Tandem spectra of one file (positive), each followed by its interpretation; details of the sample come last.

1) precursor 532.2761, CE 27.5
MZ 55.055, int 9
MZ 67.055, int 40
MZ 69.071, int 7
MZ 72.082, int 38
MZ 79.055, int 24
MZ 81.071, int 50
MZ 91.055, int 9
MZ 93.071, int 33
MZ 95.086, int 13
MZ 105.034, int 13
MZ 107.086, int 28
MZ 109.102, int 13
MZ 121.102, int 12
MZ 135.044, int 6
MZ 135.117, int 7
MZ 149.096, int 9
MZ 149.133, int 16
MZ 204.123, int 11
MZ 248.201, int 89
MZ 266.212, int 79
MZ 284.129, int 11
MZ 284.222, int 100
Ion formula C25H42NO11+; adduct and structure open.
Peaks: m/z 55.055 C4H7+; m/z 67.055 C5H7+; m/z 69.071 C5H9+; m/z 72.082 C4H10N+; m/z 79.055 C6H7+; m/z 81.071 C6H9+; m/z 91.055 C7H7+; m/z 93.071 C7H9+; m/z 95.086 C7H11+; m/z 105.034 C7H5O+; m/z 107.086 C8H11+; m/z 109.102 C8H13+; m/z 121.102 C9H13+; m/z 135.044 C8H7O2+; m/z 135.117 C10H15+; m/z 149.096 C10H13O+; m/z 149.133 C11H17+; m/z 204.123 C9H18NO4+; m/z 248.201 C16H26NO+; m/z 266.212 C16H28NO2+; m/z 284.129 C17H18NO3+; m/z 284.222 C16H30NO3+

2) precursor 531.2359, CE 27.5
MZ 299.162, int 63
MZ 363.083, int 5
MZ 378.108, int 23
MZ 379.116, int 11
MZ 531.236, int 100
C30H36NaO7+; most likely C30H36O7 as [M+Na]+. No structure assigned.
Peaks: m/z 299.162 C17H24NaO3+; m/z 378.108 C20H19NaO6+•; m/z 379.116 C20H20NaO6+; m/z 531.236 C30H36NaO7+ (precursor)

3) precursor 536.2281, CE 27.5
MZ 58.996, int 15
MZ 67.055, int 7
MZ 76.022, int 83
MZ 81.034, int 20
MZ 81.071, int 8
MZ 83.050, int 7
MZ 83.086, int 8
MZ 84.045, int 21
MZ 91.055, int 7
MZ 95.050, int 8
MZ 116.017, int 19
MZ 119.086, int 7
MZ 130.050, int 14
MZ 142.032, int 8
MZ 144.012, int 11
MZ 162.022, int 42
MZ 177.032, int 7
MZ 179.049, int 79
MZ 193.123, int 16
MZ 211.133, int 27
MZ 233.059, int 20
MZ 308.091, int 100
C22H38N3O10S+; most likely C22H37N3O10S as [M+H]+. No structure assigned. Likely class: Carboxylic acids and derivatives.
Peaks: m/z 58.996 C2H3S+; m/z 67.055 C5H7+; m/z 76.022 C2H6NS+; m/z 81.034 C5H5O+; m/z 81.071 C6H9+; m/z 83.050 C5H7O+; m/z 83.086 C6H11+; m/z 84.045 C4H6NO+; m/z 91.055 C7H7+; m/z 95.050 C6H7O+; m/z 116.017 C4H6NOS+; m/z 119.086 C9H11+; m/z 130.050 C5H8NO3+; m/z 142.032 C6H8NOS+; m/z 144.012 C5H6NO2S+; m/z 162.022 C5H8NO3S+; m/z 193.123 C12H17O2+; m/z 211.133 C12H19O3+; m/z 308.091 C10H18N3O6S+

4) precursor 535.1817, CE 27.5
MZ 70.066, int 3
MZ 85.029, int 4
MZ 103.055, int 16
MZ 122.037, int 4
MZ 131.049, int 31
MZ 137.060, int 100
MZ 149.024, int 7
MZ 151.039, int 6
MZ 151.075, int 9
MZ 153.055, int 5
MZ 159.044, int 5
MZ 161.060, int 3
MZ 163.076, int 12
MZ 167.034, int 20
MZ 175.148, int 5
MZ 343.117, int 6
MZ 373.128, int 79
Ion formula C26H31O12+; adduct and structure open.
Peaks: m/z 85.029 C4H5O2+; m/z 103.055 C8H7+; m/z 131.049 C9H7O+; m/z 137.060 C8H9O2+; m/z 149.024 C8H5O3+; m/z 151.039 C8H7O3+; m/z 151.075 C9H11O2+; m/z 153.055 C8H9O3+; m/z 159.044 C10H7O2+; m/z 163.076 C10H11O2+; m/z 167.034 C8H7O4+; m/z 175.148 C13H19+; m/z 373.128 C20H21O7+

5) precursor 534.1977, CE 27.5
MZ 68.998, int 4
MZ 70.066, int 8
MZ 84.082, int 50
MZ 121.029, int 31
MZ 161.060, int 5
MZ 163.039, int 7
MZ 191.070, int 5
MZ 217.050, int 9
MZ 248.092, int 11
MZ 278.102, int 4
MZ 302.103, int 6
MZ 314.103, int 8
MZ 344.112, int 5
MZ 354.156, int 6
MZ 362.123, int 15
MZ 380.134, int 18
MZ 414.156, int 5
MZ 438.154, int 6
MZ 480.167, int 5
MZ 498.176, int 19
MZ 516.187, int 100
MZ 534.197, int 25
Ion formula C26H32NO11+; adduct and structure open.
Peaks: m/z 68.998 C3HO2+; m/z 70.066 C4H8N+; m/z 84.082 C5H10N+; m/z 121.029 C7H5O2+; m/z 161.060 C10H9O2+; m/z 163.039 C9H7O3+; m/z 191.070 C11H11O3+; m/z 217.050 C12H9O4+; m/z 248.092 C13H14NO4+; m/z 278.102 C14H16NO5+; m/z 302.103 C16H16NO5+; m/z 314.103 C17H16NO5+; m/z 354.156 C17H24NO7+; m/z 362.123 C18H20NO7+; m/z 380.134 C18H22NO8+; m/z 414.156 C22H24NO7+; m/z 480.167 C26H26NO8+; m/z 498.176 C26H28NO9+; m/z 516.187 C26H30NO10+; m/z 534.197 C26H32NO11+ (precursor)

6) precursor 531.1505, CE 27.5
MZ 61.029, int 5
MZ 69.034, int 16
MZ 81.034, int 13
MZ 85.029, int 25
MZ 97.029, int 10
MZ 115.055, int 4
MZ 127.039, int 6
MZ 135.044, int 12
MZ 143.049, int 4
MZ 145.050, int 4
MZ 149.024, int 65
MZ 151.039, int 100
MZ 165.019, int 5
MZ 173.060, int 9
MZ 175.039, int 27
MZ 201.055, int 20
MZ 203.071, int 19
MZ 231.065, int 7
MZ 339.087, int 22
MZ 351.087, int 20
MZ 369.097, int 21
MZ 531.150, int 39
Ion formula C26H27O12+; adduct and structure open.
Peaks: m/z 61.029 C2H5O2+; m/z 69.034 C4H5O+; m/z 81.034 C5H5O+; m/z 85.029 C4H5O2+; m/z 97.029 C5H5O2+; m/z 115.055 C9H7+; m/z 127.039 C6H7O3+; m/z 135.044 C8H7O2+; m/z 143.049 C10H7O+; m/z 145.050 C6H9O4+; m/z 149.024 C8H5O3+; m/z 151.039 C8H7O3+; m/z 165.019 C8H5O4+; m/z 173.060 C11H9O2+; m/z 175.039 C10H7O3+; m/z 201.055 C12H9O3+; m/z 203.071 C12H11O3+; m/z 231.065 C13H11O4+; m/z 339.087 C19H15O6+; m/z 351.087 C20H15O6+; m/z 369.097 C20H17O7+; m/z 531.150 C26H27O12+ (precursor)

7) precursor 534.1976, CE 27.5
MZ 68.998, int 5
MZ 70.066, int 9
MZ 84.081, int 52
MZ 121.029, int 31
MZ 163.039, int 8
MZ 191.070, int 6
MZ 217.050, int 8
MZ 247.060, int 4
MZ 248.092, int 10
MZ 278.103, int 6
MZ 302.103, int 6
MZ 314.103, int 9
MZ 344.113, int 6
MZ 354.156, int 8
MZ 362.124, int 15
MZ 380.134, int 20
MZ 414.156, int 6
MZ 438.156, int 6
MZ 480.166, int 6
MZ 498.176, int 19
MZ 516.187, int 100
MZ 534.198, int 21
Ion formula C26H32NO11+; adduct and structure open.
Peaks: m/z 68.998 C3HO2+; m/z 70.066 C4H8N+; m/z 84.081 C5H10N+; m/z 121.029 C7H5O2+; m/z 163.039 C9H7O3+; m/z 191.070 C11H11O3+; m/z 217.050 C12H9O4+; m/z 247.060 C13H11O5+; m/z 248.092 C13H14NO4+; m/z 278.103 C14H16NO5+; m/z 302.103 C16H16NO5+; m/z 314.103 C17H16NO5+; m/z 344.113 C18H18NO6+; m/z 354.156 C17H24NO7+; m/z 362.124 C18H20NO7+; m/z 380.134 C18H22NO8+; m/z 414.156 C22H24NO7+; m/z 438.156 C24H24NO7+; m/z 480.166 C26H26NO8+; m/z 498.176 C26H28NO9+; m/z 516.187 C26H30NO10+; m/z 534.198 C26H32NO11+ (precursor)

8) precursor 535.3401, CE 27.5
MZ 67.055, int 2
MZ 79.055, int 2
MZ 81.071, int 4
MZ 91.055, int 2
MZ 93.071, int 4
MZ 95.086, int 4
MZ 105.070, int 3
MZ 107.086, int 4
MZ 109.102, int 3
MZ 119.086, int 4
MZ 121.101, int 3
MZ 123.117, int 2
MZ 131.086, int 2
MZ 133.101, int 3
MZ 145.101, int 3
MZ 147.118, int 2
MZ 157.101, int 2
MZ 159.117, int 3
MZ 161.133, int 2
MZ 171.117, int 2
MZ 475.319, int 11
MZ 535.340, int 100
C32H48NaO5+; most likely C32H48O5 as [M+Na]+. No structure assigned.
Peaks: m/z 67.055 C5H7+; m/z 79.055 C6H7+; m/z 81.071 C6H9+; m/z 91.055 C7H7+; m/z 93.071 C7H9+; m/z 95.086 C7H11+; m/z 105.070 C8H9+; m/z 107.086 C8H11+; m/z 109.102 C8H13+; m/z 119.086 C9H11+; m/z 121.101 C9H13+; m/z 123.117 C9H15+; m/z 131.086 C10H11+; m/z 133.101 C10H13+; m/z 145.101 C11H13+; m/z 147.118 C11H15+; m/z 157.101 C12H13+; m/z 159.117 C12H15+; m/z 161.133 C12H17+; m/z 171.117 C13H15+; m/z 475.319 C30H44NaO3+; m/z 535.340 C32H48NaO5+ (precursor)

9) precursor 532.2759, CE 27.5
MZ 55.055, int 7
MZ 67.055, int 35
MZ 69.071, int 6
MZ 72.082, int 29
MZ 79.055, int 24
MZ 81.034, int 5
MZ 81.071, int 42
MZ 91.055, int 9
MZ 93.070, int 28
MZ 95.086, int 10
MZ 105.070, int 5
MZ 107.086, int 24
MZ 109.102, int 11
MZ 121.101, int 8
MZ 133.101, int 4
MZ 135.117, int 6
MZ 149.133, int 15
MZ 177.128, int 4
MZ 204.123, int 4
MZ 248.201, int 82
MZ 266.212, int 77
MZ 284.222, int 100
Ion formula C25H42NO11+; adduct and structure open.
Peaks: m/z 55.055 C4H7+; m/z 67.055 C5H7+; m/z 69.071 C5H9+; m/z 72.082 C4H10N+; m/z 79.055 C6H7+; m/z 81.034 C5H5O+; m/z 81.071 C6H9+; m/z 91.055 C7H7+; m/z 93.070 C7H9+; m/z 95.086 C7H11+; m/z 105.070 C8H9+; m/z 107.086 C8H11+; m/z 109.102 C8H13+; m/z 121.101 C9H13+; m/z 133.101 C10H13+; m/z 135.117 C10H15+; m/z 149.133 C11H17+; m/z 177.128 C12H17O+; m/z 204.123 C9H18NO4+; m/z 248.201 C16H26NO+; m/z 266.212 C16H28NO2+; m/z 284.222 C16H30NO3+

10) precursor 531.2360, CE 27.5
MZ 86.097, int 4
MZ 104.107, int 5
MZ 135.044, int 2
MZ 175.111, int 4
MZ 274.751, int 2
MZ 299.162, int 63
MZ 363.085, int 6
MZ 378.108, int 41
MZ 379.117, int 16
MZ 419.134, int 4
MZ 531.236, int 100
C30H36NaO7+; most likely C30H36O7 as [M+Na]+. No structure assigned.
Peaks: m/z 175.111 C10H16NaO+; m/z 299.162 C17H24NaO3+; m/z 363.085 C19H16NaO6+; m/z 378.108 C20H19NaO6+•; m/z 379.117 C20H20NaO6+; m/z 531.236 C30H36NaO7+ (precursor)

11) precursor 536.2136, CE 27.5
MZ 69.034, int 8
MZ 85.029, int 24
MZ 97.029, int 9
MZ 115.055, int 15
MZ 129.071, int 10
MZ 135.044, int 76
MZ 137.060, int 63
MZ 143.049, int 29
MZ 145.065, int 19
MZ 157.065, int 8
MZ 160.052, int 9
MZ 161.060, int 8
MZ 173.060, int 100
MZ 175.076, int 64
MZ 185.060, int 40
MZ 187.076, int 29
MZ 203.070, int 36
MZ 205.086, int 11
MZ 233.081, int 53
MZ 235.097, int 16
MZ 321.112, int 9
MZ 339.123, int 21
Ion formula C26H34NO11+; adduct and structure open. Likely class: Lignan glycosides.
Peaks: m/z 69.034 C4H5O+; m/z 85.029 C4H5O2+; m/z 97.029 C5H5O2+; m/z 115.055 C9H7+; m/z 129.071 C10H9+; m/z 135.044 C8H7O2+; m/z 137.060 C8H9O2+; m/z 143.049 C10H7O+; m/z 145.065 C10H9O+; m/z 157.065 C11H9O+; m/z 161.060 C10H9O2+; m/z 173.060 C11H9O2+; m/z 175.076 C11H11O2+; m/z 185.060 C12H9O2+; m/z 187.076 C12H11O2+; m/z 203.070 C12H11O3+; m/z 205.086 C12H13O3+; m/z 233.081 C13H13O4+; m/z 235.097 C13H15O4+; m/z 339.123 C20H19O5+

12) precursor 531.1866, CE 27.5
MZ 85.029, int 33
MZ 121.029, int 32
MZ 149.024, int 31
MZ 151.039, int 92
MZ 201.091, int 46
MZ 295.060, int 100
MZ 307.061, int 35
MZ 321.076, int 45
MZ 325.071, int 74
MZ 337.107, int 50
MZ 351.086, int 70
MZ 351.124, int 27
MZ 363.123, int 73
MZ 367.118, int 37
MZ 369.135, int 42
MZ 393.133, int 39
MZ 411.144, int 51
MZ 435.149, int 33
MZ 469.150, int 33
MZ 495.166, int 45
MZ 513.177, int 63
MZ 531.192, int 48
Ion formula C27H31O11+; adduct and structure open.
Peaks: m/z 85.029 C4H5O2+; m/z 121.029 C7H5O2+; m/z 149.024 C8H5O3+; m/z 151.039 C8H7O3+; m/z 201.091 C13H13O2+; m/z 295.060 C17H11O5+; m/z 307.061 C18H11O5+; m/z 321.076 C19H13O5+; m/z 325.071 C18H13O6+; m/z 337.107 C20H17O5+; m/z 351.086 C20H15O6+; m/z 351.124 C21H19O5+; m/z 363.123 C22H19O5+; m/z 367.118 C21H19O6+; m/z 369.135 C21H21O6+; m/z 393.133 C23H21O6+; m/z 411.144 C23H23O7+; m/z 469.150 C25H25O9+; m/z 495.166 C27H27O9+; m/z 513.177 C27H29O10+; m/z 531.192 C27H31O11+ (precursor)

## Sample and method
Species named by the depositors: Zanthoxylum armatum
Instrument: Q Exactive
Data set: Reference metabolome of Zanthoxylum armatum, several tissues, redundant spectra removed
